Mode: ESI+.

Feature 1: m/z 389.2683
strong (>30%): 147.1160 [C11H15+] 199.1477 [C15H19+ loss of C9H18O4] 325.2526 [C23H33O+ loss of CH2O2 + H2O]
medium (5-30%): 119.0846 [C9H11+] 133.1013 [C10H13+] 145.1012 [C11H13+] 157.0994 159.1174 [C12H15+] 161.1329 [C12H17+] 185.1315 [C14H17+] 187.1445 197.1319 [C15H17+ loss of C9H20O4] 211.1470 [C16H19+ loss of C8H18O4] 213.1635 [C16H21+ loss of C8H16O4] 229.1601 243.1376 [C16H19O2+ loss of C8H18O2] 243.1734 [C17H23O+ loss of C7H14O3] 307.2446 326.2541 335.2387 353.2453 371.2547
Interpretation: The ion is C24H37O4+. Confidence 1.00. Retention time: 5.7 min.

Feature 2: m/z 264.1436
strong (>30%): 200.1275 [C10H18NO3+ loss of CH2O2 + H2O]
medium (5-30%): 86.0975 87.0325 98.0973 128.1066 [C7H14NO+ loss of C4H8O5] 131.0572 132.1021 [C6H14NO2+ loss of C5H8O4] 182.1170 [C10H16NO2+ loss of CH6O4] 201.1305 228.1224 [C11H18NO4+ loss of 2 H2O]
weak (<5%): 114.0565 126.0554 [C6H8NO2+ loss of C5H14O4] 133.1036 140.1068 144.0674 158.0785 183.1198 210.1145 218.1375 246.1331
Interpretation: Ion C11H22NO6+, likely [M+H]+ of C11H21NO6; structure open. Confidence 0.99. Retention time: 0.4 min.
Structure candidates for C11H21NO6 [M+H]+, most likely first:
CC(C)CC(NCC(=O)C(O)C(O)CO)C(=O)O: 19%
CC(C)CC(NCC1(O)OCC(O)C1O)C(=O)O (in silico): 16%
something else: 65%

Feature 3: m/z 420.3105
strong (>30%): 149.0605 161.0598 [C10H9O2+] 164.0710 [C9H10NO2+] 193.0489 [C10H9O4+] 374.3038 [C24H40NO2+ loss of CH2O2] 420.3101 [C25H42NO4+ precursor]
medium (5-30%): 123.0439 [C7H7O2+] 131.0490 [C9H7O+] 137.0596 [C8H9O2+] 139.0399 147.0438 [C9H7O2+] 152.0695 [C8H10NO2+] 163.0731 165.0551 [C9H9O3+] 175.0381 [C10H7O3+] 175.0749 [C11H11O2+] 189.0911 [C12H13O2+] 226.2521 [C15H32N+ loss of C10H10O4] 343.2617 [C23H35O2+ loss of C2H7NO2] 357.2774 [C24H37O2+ loss of CH5NO2] 375.3064 376.3183
Interpretation: Ion C25H42NO4+, likely [M+H]+ of C25H41NO4; structure open. Confidence 0.95. Retention time: 6.4 min.
Structure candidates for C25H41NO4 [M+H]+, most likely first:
CCCCCCCCCCCCCCCC1NC(C(=O)O)Cc2cc(O)c(O)cc21 (in silico): 16%
something else: 84%

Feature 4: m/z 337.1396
strong (>30%): 146.0603 [C9H8NO+ loss of C7H13NO5] 188.0697 [C11H10NO2+ loss of C5H11NO4]
medium (5-30%): 98.0230 [C4H4NO2+] 118.0638 130.0640 [C9H8N+] 131.0715 132.0796 [C9H10N+] 142.0498 [C6H8NO3+ loss of C10H13NO3] 143.0745 144.0823 156.0809 [C11H10N+ loss of C5H11NO6] 167.0703 [C9H11O3+ loss of C7H10N2O3] 168.0799 [C12H10N+ loss of C4H11NO6] 184.0934 189.0742 196.0705 198.0979 212.0658 222.0952 228.0997 [C11H16O5+•] 273.1217 302.1005 [C16H16NO5+ loss of H2O + NH3]
Interpretation: Ion C16H21N2O6+, likely [M+H]+ of C16H20N2O6; structure open. Confidence 0.95. Retention time: 0.9 min.
Structure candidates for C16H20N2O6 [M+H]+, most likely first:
NC(Cc1cn(C2OCC(O)C(O)C2O)c2ccccc12)C(=O)O: 11%
NC(Cc1cn(C2OC(CO)C(O)C2O)c2ccccc12)C(=O)O (in silico): 9%
O=C(O)C1Cc2c([nH]c3ccccc23)C(C(O)C(O)C(O)CO)N1: 8%
NC(Cc1c(C2OCC(O)C(O)C2O)[nH]c2ccccc12)C(=O)O: 7%
something else: 65%

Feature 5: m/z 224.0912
strong (>30%): 115.0543 [C9H7+ loss of C2H7NO4] 161.0594 [C10H9O2+ loss of CH5NO2] 176.0697 [C10H10NO2+ loss of CH4O2] 178.0844
medium (5-30%): 105.0694 [C8H9+ loss of C3H5NO4] 117.0692 [C9H9+ loss of C2H5NO4] 123.0458 132.0811 [C9H10N+ loss of C2H4O4] 133.0642 [C9H9O+ loss of C2H5NO3] 139.0420 143.0491 [C10H7O+ loss of CH7NO3] 145.0647 [C10H9O+ loss of CH5NO3] 147.0448 151.0741 [C9H11O2+ loss of C2H3NO2] 152.0684 160.0735 162.0638 163.0612 164.0648 177.0699 179.0897
weak (<5%): 181.1051
Interpretation: Ion C11H14NO4+, likely [M+H]+ of C11H13NO4; structure open. Confidence 0.96. Retention time: 0.4 min.
Structure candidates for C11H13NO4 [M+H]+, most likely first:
CC1(C(=O)O)NCCc2cc(O)c(O)cc21: 33%
CC1NC(C(=O)O)Cc2cc(O)c(O)cc21: 17%
something else: 50%

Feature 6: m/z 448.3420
strong (>30%): 402.3360 [C26H44NO2+ loss of CH2O2] 448.3408 [C27H46NO4+ precursor]
medium (5-30%): 123.0446 [C7H7O2+] 131.0483 [C9H7O+] 137.0596 [C8H9O2+] 147.0436 [C9H7O2+] 149.0604 [C9H9O2+] 151.0737 152.0719 161.0594 [C10H9O2+] 162.0620 163.0744 [C10H11O2+] 164.0715 165.0561 [C12H7N+•] 175.0385 [C10H7O3+] 175.0724 177.0520 193.0489 [C10H9O4+] 254.2842 [C17H36N+ loss of C10H10O4] 385.3085 [C26H41O2+ loss of CH5NO2] 403.3368 404.3515 [C26H46NO2+ loss of CO2]
Interpretation: The ion is C27H46NO4+. Confidence 0.99. Retention time: 7.0 min.

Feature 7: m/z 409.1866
strong (>30%): 188.0701 [C11H10NO2+]
medium (5-30%): 144.0803 [C10H10N+] 146.0600 [C9H8NO+] 189.0731 205.0961 [C11H13N2O2+]
weak (<5%): 118.0652 132.0810 147.0633 159.0917 170.0607
Interpretation: The ion is C22H25N4O4+. Confidence 0.99. Retention time: 0.8 min.
Structure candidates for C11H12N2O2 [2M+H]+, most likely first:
Tryptophan, NC(Cc1c[nH]c2ccccc12)C(=O)O: 30%
something else: 70%

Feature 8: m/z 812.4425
strong (>30%): 191.1791 [C14H23+] 203.1785 [C15H23+] 205.1941 [C15H25+] 247.1693 [C16H23O2+] 439.3562 [C30H47O2+] 440.3587
medium (5-30%): 137.1301 141.0175 [C6H5O4+] 149.1314 [C11H17+] 159.0283 [C6H7O5+] 177.1633 [C13H21+] 189.1629 [C14H21+] 192.1817 201.1639 [C15H21+] 206.1984 217.1949 [C16H25+] 235.1698 248.1722 249.1807 261.1826 289.2166 [C19H29O2+] 393.3520 [C29H45+]
Interpretation: Ion C41H66NO15+, likely [M+NH4]+ of C41H62O15; structure open. Confidence 0.93. Retention time: 6.0 min.
Structure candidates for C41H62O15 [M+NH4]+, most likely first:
Betavulgaroside IV, CC1(C)CCC2(C(=O)O)CCC3(C)C(=CCC4C5(C)CCC(OC6OC(C(=O)O)C(O)C(OC(OCC(=O)O)C(O)C(=O)O)C6O)C(C)(C)C5CCC43C)C2C1: 43%
CC1C(OC2OC(C(=O)O)C(O)C(O)C2OC2OC(C(=O)O)C(O)C(O)C2O)CCC2(C)C1CCC1(C)C2CC=C2C3CC(C)(C(=O)O)CCC3(C)CCC21C: 7%
something else: 50%

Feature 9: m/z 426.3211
strong (>30%): 355.2622 [C24H35O2+ loss of H9NO3]
medium (5-30%): 199.1482 [C15H19+] 213.1623 245.1521 337.2530 [C24H33O+ loss of H11NO4] 356.2654 373.2737 [C24H37O3+ loss of 2 H2O + NH3]
weak (<5%): 107.0855 119.0863 145.0998 147.1159 [C11H15+] 159.1163 [C12H15+] 161.1315 [C12H17+] 185.1313 187.1466 227.1797 241.1921 247.1675 255.2106 259.1666 273.1870 319.2403
Interpretation: [M+NH4]+ of C24H40O5: cholic acid, CC(CCC(=O)O)C1CCC2C3C(O)CC4CC(O)CCC4(C)C3CC(O)C12C, or an isomer much like it. Confidence 0.97. Retention time: 5.2 min.
Structure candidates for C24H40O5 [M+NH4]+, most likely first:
cholic acid, CC(CCC(=O)O)C1CCC2C3C(O)CC4CC(O)CCC4(C)C3CC(O)C12C: 45%
Muricholic acid, CC(CCC(=O)O)C1CCC2C3C(O)C(O)C4CC(O)CCC4(C)C3CCC12C: 10%
CC(CCC(=O)O)C1C(O)CC2C3C(O)CC4CCCCC4(C)C3CC(O)C21C: 7%
CC(CCC(=O)O)C1CC(O)C2C3CCC4CC(O)CCC4(C)C3C(O)CC12C: 5%
1,3,12-Trihydroxycholan-24-oic acid, CC(CCC(=O)O)C1CCC2C3CCC4CC(O)CC(O)C4(C)C3CC(O)C12C: 4%
something else: 29%

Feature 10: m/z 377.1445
strong (>30%): 243.0872 [C12H11N4O2+ from *n1c2nc(=O)nc(O)c-2nc2cc(C)c(C)cc21]
medium (5-30%): 172.0866 [C10H10N3+] 200.0817 [C11H10N3O+ loss of C6H11NO5] 216.0755 [C11H10N3O2+ loss of C6H11NO4] 244.0894 359.1342 377.1435 [C17H21N4O6+ precursor]
weak (<5%): 173.0887 198.0652 [C11H8N3O+ loss of C6H13NO5] 217.0773
Interpretation: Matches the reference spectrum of Riboflavin. Formula C17H20N4O6, ion [M+H]+, structure Cc1cc2nc3c(O)nc(=O)nc-3n(CC(O)C(O)C(O)CO)c2cc1C. Regioisomers cannot be ruled out by MS2. Retention time: 2.8 min.

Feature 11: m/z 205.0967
strong (>30%): 118.0654 [C8H8N+ from *c1c[nH]c2ccccc12] 143.0727 [C10H9N+•] 144.0800 [C10H10N+ loss of CH3NO2] 146.0599 [C9H8NO+ loss of C2H5NO]
medium (5-30%): 91.0549 [C7H7+ loss of C4H6N2O2] 115.0541 [C9H7+ loss of C2H6N2O2] 117.0583 119.0682 130.0651 [C9H8N+ indolylmethyl (quinolinium)] 132.0809 [C9H10N+ from *Cc1c[nH]c2ccccc12] 142.0648 [C10H8N+ loss of CH5NO2] 147.0630 159.0914 [C10H11N2+ tryptophan immonium] 170.0599 [C11H8NO+ loss of H2O + NH3] 188.0704 [C11H10NO2+ loss of NH3]
weak (<5%): 103.0551 116.0588 131.0699 133.0840 145.0835 160.0753 171.0627
Interpretation: C11H12N2O2, seen as [M+H]+. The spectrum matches Tryptophan, NC(Cc1c[nH]c2ccccc12)C(=O)O (MSI level 2). Retention time: 0.8 min.

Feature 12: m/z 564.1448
strong (>30%): 505.1307 [C24H20FN7O3S+•] 564.1439 [C26H23FN7O5S+ precursor]
medium (5-30%): 506.1352
weak (<5%): 123.0848 268.1007 271.1320 324.2172 331.1308 355.2634 444.1247 [C19H19FN7O3S+ loss of C7H4O2] 445.1282 445.3097 446.1208 [C21H16N7O5+ loss of C5H7FS] 447.1198 465.2513 491.1140 [C23H19N6O5S+ loss of C3H4FN] 503.1382 507.1377 525.3008 546.1344 [C26H21FN7O4S+ loss of H2O] 562.1494 562.3326
Interpretation: Precursor ion composition C26H23FN7O5S+; no structure assigned. Retention time: 5.0 min.

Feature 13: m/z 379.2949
strong (>30%): 147.0795 [C10H11O+] 163.0760 [C10H11O2+] 175.0748 [C11H11O2+] 175.1102 245.1888 [C17H25O+ loss of C5H14N2O2] 273.1840 344.2573 [C22H34NO2+ loss of H2O + NH3] 361.2836 [C22H37N2O2+ loss of H2O]
medium (5-30%): 135.0800 [C9H11O+] 143.0856 [C11H11+] 151.0746 [C9H11O2+] 157.1010 [C12H13+] 161.0959 [C11H13O+] 171.1158 [C13H15+] 185.0957 [C13H13O+ loss of C9H26N2O2] 189.0906 [C12H13O2+ loss of C10H26N2O] 199.1103 203.1064 [C13H15O2+ loss of C9H24N2O] 227.1786 255.1740 345.2593 362.2870
Interpretation: Ion formula probably C22H39N2O3+. Confidence 0.54. Retention time: 4.8 min.

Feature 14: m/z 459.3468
strong (>30%): 161.1322 [C12H17+] 177.1640 [C13H21+] 187.1472 [C14H19+] 189.1632 [C14H21+] 201.1632 [C15H21+] 233.1524 [C15H21O2+]
medium (5-30%): 95.0876 107.0847 [C8H11+] 135.1157 [C10H15+] 145.1013 [C11H13+] 147.1156 [C11H15+] 149.1323 [C11H17+] 159.1143 173.1309 175.1470 [C13H19+] 188.1519 203.1802 205.1608 215.1803 234.1561 247.1704 395.3289 [C28H43O+ loss of CH2O2 + H2O]
Interpretation: Ion C29H47O4+, likely [M+H]+ of C29H46O4; structure open. Confidence 0.96. Retention time: 6.1 min.

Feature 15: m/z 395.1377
strong (>30%): 124.0875 [C6H10N3+] 156.0112 [C6H6NO2S+] 186.0317 [C11H6O3+•] 204.0436 395.1368 [C17H23N4O5S+ precursor]
medium (5-30%): 93.0585 99.0462 108.0445 [C6H6NO+] 117.0533 120.0838 [C5H14NS+] 122.0717 [C6H8N3+] 156.0747 174.0873 [C6H12N3O3+] 189.0889 205.0439 208.0961 [C11H14NO3+ loss of C6H9N3O2S] 209.1110 [C11H17N2S+ loss of C6H6N2O5] 213.1145 272.0606 [C14H12N2O2S+•] 279.0895 [C12H15N4O2S+ loss of C5H8O3]
weak (<5%): 129.1070 176.0718
Interpretation: Ion C17H23N4O5S+, likely [M+H]+ of C17H22N4O5S; structure open. Class: Benzene and substituted derivatives. Confidence 0.92. Retention time: 2.7 min.
Structure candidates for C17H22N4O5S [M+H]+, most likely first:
Cc1cc(C)nc(NS(=O)(=O)c2ccc(NC3CC(O)C(CO)O3)cc2)n1 (in silico): 17%
something else: 83%

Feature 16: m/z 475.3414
strong (>30%): 119.0856 [C9H11+] 133.1003 [C10H13+] 145.0993 147.1155 159.1185 161.1311 173.1318 [C13H17+] 175.1473 [C13H19+] 187.1474 [C14H19+] 189.1637 [C14H21+] 201.1655 233.1540 [C15H21O2+] 247.1678 [C16H23O2+] 393.3147 [C28H41O+ loss of CH6O4]
medium (5-30%): 107.0874 121.1013 [C9H13+] 185.1344 191.1429 [C13H19O+] 199.1455 203.1420 [C14H19O+] 203.1824 215.1785 [C16H23+]
Interpretation: Ion C29H47O5+, likely [M+H]+ of C29H46O5; structure open. Confidence 0.91. Retention time: 5.3 min.

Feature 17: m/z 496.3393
strong (>30%): 184.0727 [C5H15NO4P+]
medium (5-30%): 104.1073 [C5H14NO+] 124.9995 [C2H6O4P+] 313.2716 496.3376 [C24H51NO7P+ precursor]
weak (<5%): 185.0771 258.1103 478.3257
Interpretation: Lipid: LPC 16:0 (C24H50NO7P, [M+H]+). Retention time: 6.5 min.

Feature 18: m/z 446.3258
strong (>30%): 161.0601 [C10H9O2+] 164.0698 [C9H10NO2+] 173.0592 [C11H9O2+] 193.0488 [C10H9O4+] 400.3200 [C26H42NO2+ loss of CH2O2] 446.3256 [C27H44NO4+ precursor]
medium (5-30%): 131.0492 [C9H7O+] 137.0594 [C8H9O2+] 146.0602 [C9H8NO+] 147.0436 [C9H7O2+] 149.0596 [C9H9O2+] 162.0594 163.0739 165.0549 [C9H9O3+] 175.0386 [C10H7O3+] 175.0747 [C11H11O2+] 187.0755 [C12H11O2+] 189.0897 [C12H13O2+] 266.2827 383.2935 [C26H39O2+ loss of CH5NO2] 401.3235 402.3332
Interpretation: The ion is C27H44NO4+. Confidence 0.97. Retention time: 6.6 min.

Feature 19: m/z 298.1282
strong (>30%): 120.0813 [C8H10N+ loss of C6H10O6] 132.0806 [C9H10N+ loss of C5H10O6] 234.1117 [C13H16NO3+ loss of CH2O2 + H2O] 262.1066 [C14H16NO4+ loss of 2 H2O]
medium (5-30%): 91.0556 103.0546 [C8H7+ loss of C6H13NO6] 105.0703 [C8H9+ loss of C6H11NO6] 107.0500 130.0652 [C9H8N+ loss of C5H12O6] 131.0568 144.0809 [C10H10N+ loss of C4H10O6] 156.0810 [C11H10N+ loss of C3H10O6] 162.0910 [C10H12NO+ loss of C4H8O5] 170.0972 198.0918 [C13H12NO+ loss of CH8O5] 216.1014 [C13H14NO2+ loss of CH6O4] 235.1155 263.1102 280.1170 [C14H18NO5+ loss of H2O]
weak (<5%): 112.0392 [C5H6NO2+ loss of C9H14O4] 134.0956 [C9H12N+ loss of C5H8O6] 174.0905 [C11H12NO+ loss of C3H8O5]
Interpretation: Ion C14H20NO6+, likely [M+H]+ of C14H19NO6; structure open. Confidence 0.99. Retention time: 0.5 min.
Structure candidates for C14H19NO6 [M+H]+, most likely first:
O=C(O)C(Cc1ccccc1)NCC1(O)OCC(O)C1O: 28%
O=CC(NC(Cc1ccccc1)C(=O)O)C(O)C(O)CO (in silico): 5%
O=C(O)C(Cc1ccccc1)N=CC(O)C(O)C(O)CO (in silico): 3%
something else: 64%

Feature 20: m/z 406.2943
strong (>30%): 149.0596 [C9H9O2+] 161.0596 [C10H9O2+] 164.0703 [C9H10NO2+] 175.0750 [C11H11O2+] 193.0496 [C10H9O4+] 360.2887 [C23H38NO2+ loss of CH2O2] 406.2952 [C24H40NO4+ precursor]
medium (5-30%): 103.0550 [C8H7+] 123.0453 131.0491 [C9H7O+] 137.0592 [C8H9O2+] 139.0396 [C7H7O3+] 146.0587 147.0423 163.0662 165.0565 [C12H7N+•] 189.0925 194.0545 212.2368 [C14H30N+ loss of C10H10O4] 343.2641 361.2905 362.3057 [C23H40NO2+ loss of CO2]
Interpretation: Ion C24H40NO4+, likely [M+H]+ of C24H39NO4; structure open. Confidence 0.84. Retention time: 6.0 min.

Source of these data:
Source: Mus musculus
Instrument: impact
Health: healthy
Extract: methanol-water (1:1)
Method: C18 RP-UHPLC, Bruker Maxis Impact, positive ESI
Material: caecum tissue
Dataset: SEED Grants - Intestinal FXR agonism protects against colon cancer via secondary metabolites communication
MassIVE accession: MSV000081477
